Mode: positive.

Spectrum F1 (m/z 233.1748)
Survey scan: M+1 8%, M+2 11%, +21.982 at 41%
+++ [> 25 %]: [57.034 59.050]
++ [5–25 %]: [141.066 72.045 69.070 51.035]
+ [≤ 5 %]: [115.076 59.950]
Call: The ion is C12H25O4+. Estimated probability 0.98. It comes off at 422 s. Collision energy 35.
Annotated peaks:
- 57.034 C3H5O+
- 59.050 C3H7O+
- 69.070 C5H9+
- 115.076 C6H11O2+
Structure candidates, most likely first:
- C=CCOCC(C)OCC(C)OCC(C)O as [M+H]+ 5%
- Tetrapropylene glycol, CC(O)COC(C)COC(C)COC(C)CO as [M+H-H2O]+ 5%
- not listed 90%

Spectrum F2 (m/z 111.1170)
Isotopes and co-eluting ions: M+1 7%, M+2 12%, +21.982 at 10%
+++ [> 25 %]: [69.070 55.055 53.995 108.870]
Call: The ion is C8H15+. Estimated probability 1.00. It comes off at 422 s. Collision energy 35.
Annotated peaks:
- 55.055 C4H7+ loss of C4H8
- 69.070 C5H9+ loss of C3H6

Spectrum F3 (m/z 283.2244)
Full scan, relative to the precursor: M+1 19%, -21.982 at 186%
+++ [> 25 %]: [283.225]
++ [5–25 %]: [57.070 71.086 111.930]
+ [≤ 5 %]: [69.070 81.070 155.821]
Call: Likely formula C15H32O3 ([M+Na]+, ion C15H32NaO3+). Class: Organooxygen compounds. Another ion of the same compound would help confirm this. Estimated probability 0.90. It comes off at 423 s. Collision energy 35.
Annotated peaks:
- 57.070 C4H9+
- 69.070 C5H9+
- 71.086 C5H11+
- 81.070 C6H9+
- 283.225 C15H32NaO3+ (precursor)

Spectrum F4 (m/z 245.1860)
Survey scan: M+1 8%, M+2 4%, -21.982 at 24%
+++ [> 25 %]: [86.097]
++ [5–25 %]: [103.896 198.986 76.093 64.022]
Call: The ion is C12H25N2O3+. Class: Carboxylic acids and derivatives. Estimated probability 0.93. It comes off at 424 s. Collision energy 35.
Annotated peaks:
- 86.097 C5H12N+
Structure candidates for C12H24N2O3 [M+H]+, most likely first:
- Leucylleucine, CC(C)CC(N)C(=O)NC(CC(C)C)C(=O)O 11%
- CCN(CC)CCC(=O)NC(C(=O)O)C(C)C (in silico) 6%
- H-Leu-Ile-OH, CCC(C)C(NC(=O)C(N)CC(C)C)C(=O)O 6%
- H-Ile-Leu-OH, CCC(C)C(N)C(=O)NC(CC(C)C)C(=O)O 4%
- not listed 73%

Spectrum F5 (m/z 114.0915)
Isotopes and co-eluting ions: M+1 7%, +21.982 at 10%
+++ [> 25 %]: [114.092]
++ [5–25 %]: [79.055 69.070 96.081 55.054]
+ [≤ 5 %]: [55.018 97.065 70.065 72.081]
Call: The ion is C6H12NO+. Estimated probability 1.00. It comes off at 425 s. Collision energy 35.
Annotated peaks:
- 55.018 C3H3O+ loss of C3H9N
- 55.054 C4H7+ loss of C2H5NO
- 69.070 C5H9+ loss of CH3NO
- 70.065 C4H8N+ loss of C2H4O
- 72.081 C4H10N+ loss of C2H2O
- 79.055 C6H7+ loss of H2O + NH3
- 96.081 C6H10N+ loss of H2O
- 97.065 C6H9O+ loss of NH3
- 114.092 C6H12NO+ (precursor)

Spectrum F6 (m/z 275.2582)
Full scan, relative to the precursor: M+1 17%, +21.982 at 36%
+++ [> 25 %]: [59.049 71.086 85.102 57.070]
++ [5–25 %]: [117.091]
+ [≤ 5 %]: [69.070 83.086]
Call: Likely formula C16H34O3 ([M+H]+, ion C16H35O3+). Estimated probability 0.99. It comes off at 426 s. Collision energy 35.
Annotated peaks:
- 57.070 C4H9+
- 59.049 C3H7O+
- 69.070 C5H9+
- 71.086 C5H11+
- 85.102 C6H13+
- 117.091 C6H13O2+
Structure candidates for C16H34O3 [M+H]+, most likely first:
- 1-(1-decoxypropan-2-yloxy)propan-2-ol, CCCCCCCCCCOCC(C)OCC(C)O 11%
- CC(C)CCCC(C)CCOCC(C)OCC(C)O (in silico) 8%
- not listed 81%

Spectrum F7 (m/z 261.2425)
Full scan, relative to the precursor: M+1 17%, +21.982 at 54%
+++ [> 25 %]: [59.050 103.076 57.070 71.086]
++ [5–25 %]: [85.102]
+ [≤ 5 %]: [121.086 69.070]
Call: Likely formula C15H32O3 ([M+H]+, ion C15H33O3+). Class: Organooxygen compounds. Estimated probability 0.97. It comes off at 427 s. Collision energy 35.
Annotated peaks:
- 57.070 C4H9+
- 59.050 C3H7O+
- 71.086 C5H11+
- 85.102 C6H13+
- 103.076 C5H11O2+
Structure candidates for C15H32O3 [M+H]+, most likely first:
- 1-[2-(2-methoxyethoxy)ethoxy]decane, CCCCCCCCCCOCCOCCOC 45%
- not listed 55%

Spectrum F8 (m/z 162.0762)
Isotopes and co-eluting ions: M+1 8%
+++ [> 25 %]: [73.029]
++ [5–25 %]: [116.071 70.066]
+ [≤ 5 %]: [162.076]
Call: The ion is C6H12NO4+. Estimated probability 0.99. It comes off at 427 s. Collision energy 35.
Annotated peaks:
- 70.066 C4H8N+ loss of C2H4O4
- 73.029 C3H5O2+ loss of C3H7NO2
- 116.071 C5H10NO2+ loss of CH2O2
- 162.076 C6H12NO4+ (precursor)

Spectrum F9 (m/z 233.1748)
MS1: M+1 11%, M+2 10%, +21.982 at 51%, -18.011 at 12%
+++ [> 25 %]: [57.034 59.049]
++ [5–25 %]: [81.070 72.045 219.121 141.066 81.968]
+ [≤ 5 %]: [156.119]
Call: The ion is C12H25O4+. Estimated probability 0.98. It comes off at 427 s. Collision energy 35.
Annotated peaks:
- 57.034 C3H5O+
- 59.049 C3H7O+
- 81.070 C6H9+
Structure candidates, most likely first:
- C=CCOCC(C)OCC(C)OCC(C)O as [M+H]+ 5%
- Tetrapropylene glycol, CC(O)COC(C)COC(C)COC(C)CO as [M+H-H2O]+ 5%
- not listed 90%

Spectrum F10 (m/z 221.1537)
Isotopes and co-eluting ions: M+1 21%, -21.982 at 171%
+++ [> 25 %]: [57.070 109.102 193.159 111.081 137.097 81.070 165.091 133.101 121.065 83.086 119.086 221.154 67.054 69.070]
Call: The ion is C14H21O2+. Estimated probability 1.00. It comes off at 427 s. Collision energy 35.
Annotated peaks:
- 57.070 C4H9+
- 67.054 C5H7+
- 69.070 C5H9+
- 81.070 C6H9+
- 83.086 C6H11+
- 109.102 C8H13+
- 111.081 C7H11O+
- 119.086 C9H11+
- 121.065 C8H9O+
- 133.101 C10H13+ loss of C4H8O2
- 137.097 C9H13O+ loss of C5H8O
- 165.091 C10H13O2+ loss of C4H8
- 193.159 C13H21O+ loss of CO
- 221.154 C14H21O2+ (precursor)

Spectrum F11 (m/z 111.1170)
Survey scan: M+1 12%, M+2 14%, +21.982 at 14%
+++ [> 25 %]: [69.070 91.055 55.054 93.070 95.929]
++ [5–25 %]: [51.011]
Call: The ion is C8H15+. Estimated probability 1.00. It comes off at 428 s. Collision energy 35.
Annotated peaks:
- 55.054 C4H7+ loss of C4H8
- 69.070 C5H9+ loss of C3H6

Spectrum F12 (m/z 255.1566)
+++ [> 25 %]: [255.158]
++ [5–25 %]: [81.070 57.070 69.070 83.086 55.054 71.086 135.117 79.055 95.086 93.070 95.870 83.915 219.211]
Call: The ion is C12H24NaO4+. Another ion of the same compound would help confirm this. Estimated probability 0.96. It comes off at 430 s. Collision energy 35.
Annotated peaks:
- 55.054 C4H7+
- 57.070 C4H9+
- 69.070 C5H9+
- 71.086 C5H11+
- 79.055 C6H7+
- 81.070 C6H9+
- 83.086 C6H11+
- 93.070 C7H9+
- 95.086 C7H11+
- 135.117 C10H15+
- 255.158 C12H24NaO4+ (precursor)

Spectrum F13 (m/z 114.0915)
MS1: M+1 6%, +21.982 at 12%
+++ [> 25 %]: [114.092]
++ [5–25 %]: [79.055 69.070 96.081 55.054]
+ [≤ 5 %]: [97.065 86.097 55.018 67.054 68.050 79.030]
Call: The ion is C6H12NO+. Estimated probability 1.00. It comes off at 430 s. Collision energy 35.
Annotated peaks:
- 55.018 C3H3O+ loss of C3H9N
- 55.054 C4H7+ loss of C2H5NO
- 67.054 C5H7+ loss of CH5NO
- 68.050 C4H6N+ loss of C2H6O
- 69.070 C5H9+ loss of CH3NO
- 79.055 C6H7+ loss of H2O + NH3
- 86.097 C5H12N+ loss of CO
- 96.081 C6H10N+ loss of H2O
- 97.065 C6H9O+ loss of NH3
- 114.092 C6H12NO+ (precursor)

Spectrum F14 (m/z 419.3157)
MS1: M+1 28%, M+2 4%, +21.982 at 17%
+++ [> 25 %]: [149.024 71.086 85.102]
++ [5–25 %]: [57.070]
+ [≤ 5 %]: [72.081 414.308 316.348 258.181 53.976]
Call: C26H43O4+ fits the precursor and fragments; [M+H]+ of C26H42O4. Structure not assigned. It comes off at 431 s. Collision energy 35.
Annotated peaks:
- 57.070 C4H9+
- 71.086 C5H11+
- 85.102 C6H13+
- 149.024 C8H5O3+

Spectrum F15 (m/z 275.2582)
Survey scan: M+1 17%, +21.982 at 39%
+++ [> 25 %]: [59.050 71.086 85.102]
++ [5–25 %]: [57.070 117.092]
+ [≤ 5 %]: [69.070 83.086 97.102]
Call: Likely formula C16H34O3 ([M+H]+, ion C16H35O3+). Estimated probability 0.99. It comes off at 432 s. Collision energy 35.
Annotated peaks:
- 57.070 C4H9+
- 59.050 C3H7O+
- 69.070 C5H9+
- 71.086 C5H11+
- 85.102 C6H13+
- 117.092 C6H13O2+
Structure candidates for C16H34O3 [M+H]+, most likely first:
- 1-(1-decoxypropan-2-yloxy)propan-2-ol, CCCCCCCCCCOCC(C)OCC(C)O 11%
- CC(C)CCCC(C)CCOCC(C)OCC(C)O (in silico) 8%
- not listed 81%

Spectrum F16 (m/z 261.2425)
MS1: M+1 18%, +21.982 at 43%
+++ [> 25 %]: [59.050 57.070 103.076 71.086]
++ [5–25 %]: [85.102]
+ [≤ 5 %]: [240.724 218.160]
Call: Likely formula C15H32O3 ([M+H]+, ion C15H33O3+). Class: Organooxygen compounds. Estimated probability 0.97. It comes off at 432 s. Collision energy 35.
Annotated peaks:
- 57.070 C4H9+
- 59.050 C3H7O+
- 71.086 C5H11+
- 85.102 C6H13+
- 103.076 C5H11O2+
Structure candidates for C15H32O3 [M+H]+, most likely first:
- 1-[2-(2-methoxyethoxy)ethoxy]decane, CCCCCCCCCCOCCOCCOC 45%
- not listed 55%

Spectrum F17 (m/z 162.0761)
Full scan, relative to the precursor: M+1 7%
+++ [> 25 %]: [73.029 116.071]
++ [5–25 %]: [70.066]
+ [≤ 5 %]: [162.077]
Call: The ion is C6H12NO4+. Estimated probability 0.99. It comes off at 432 s. Collision energy 35.
Annotated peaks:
- 70.066 C4H8N+ loss of C2H4O4
- 73.029 C3H5O2+ loss of C3H7NO2
- 116.071 C5H10NO2+ loss of CH2O2
- 162.077 C6H12NO4+ (precursor)

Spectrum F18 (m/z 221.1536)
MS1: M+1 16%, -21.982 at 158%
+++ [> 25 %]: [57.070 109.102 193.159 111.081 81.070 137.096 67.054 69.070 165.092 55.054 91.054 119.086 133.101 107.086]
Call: The ion is C14H21O2+. Estimated probability 1.00. It comes off at 432 s. Collision energy 35.
Annotated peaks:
- 55.054 C4H7+
- 57.070 C4H9+
- 67.054 C5H7+
- 69.070 C5H9+
- 81.070 C6H9+
- 91.054 C7H7+
- 107.086 C8H11+
- 109.102 C8H13+
- 111.081 C7H11O+
- 119.086 C9H11+
- 133.101 C10H13+ loss of C4H8O2
- 137.096 C9H13O+ loss of C5H8O
- 165.092 C10H13O2+ loss of C4H8
- 193.159 C13H21O+ loss of CO

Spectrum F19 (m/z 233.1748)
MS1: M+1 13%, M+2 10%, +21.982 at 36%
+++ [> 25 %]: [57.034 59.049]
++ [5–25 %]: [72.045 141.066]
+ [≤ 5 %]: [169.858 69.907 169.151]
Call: The ion is C12H25O4+. Estimated probability 0.98. It comes off at 432 s. Collision energy 35.
Annotated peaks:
- 57.034 C3H5O+
- 59.049 C3H7O+
Structure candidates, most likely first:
- C=CCOCC(C)OCC(C)OCC(C)O as [M+H]+ 5%
- Tetrapropylene glycol, CC(O)COC(C)COC(C)COC(C)CO as [M+H-H2O]+ 5%
- not listed 90%

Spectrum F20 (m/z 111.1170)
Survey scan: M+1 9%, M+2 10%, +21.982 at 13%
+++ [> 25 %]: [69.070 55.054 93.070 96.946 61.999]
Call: The ion is C8H15+. Estimated probability 1.00. It comes off at 433 s. Collision energy 35.
Annotated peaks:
- 55.054 C4H7+ loss of C4H8
- 69.070 C5H9+ loss of C3H6

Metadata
Species: Vibrio cholerae
Mass spectrometer: Thermo Fusion Orbitrap
Material: bacterial cells
Strain: N16961 background
Method: rp pos
Sample: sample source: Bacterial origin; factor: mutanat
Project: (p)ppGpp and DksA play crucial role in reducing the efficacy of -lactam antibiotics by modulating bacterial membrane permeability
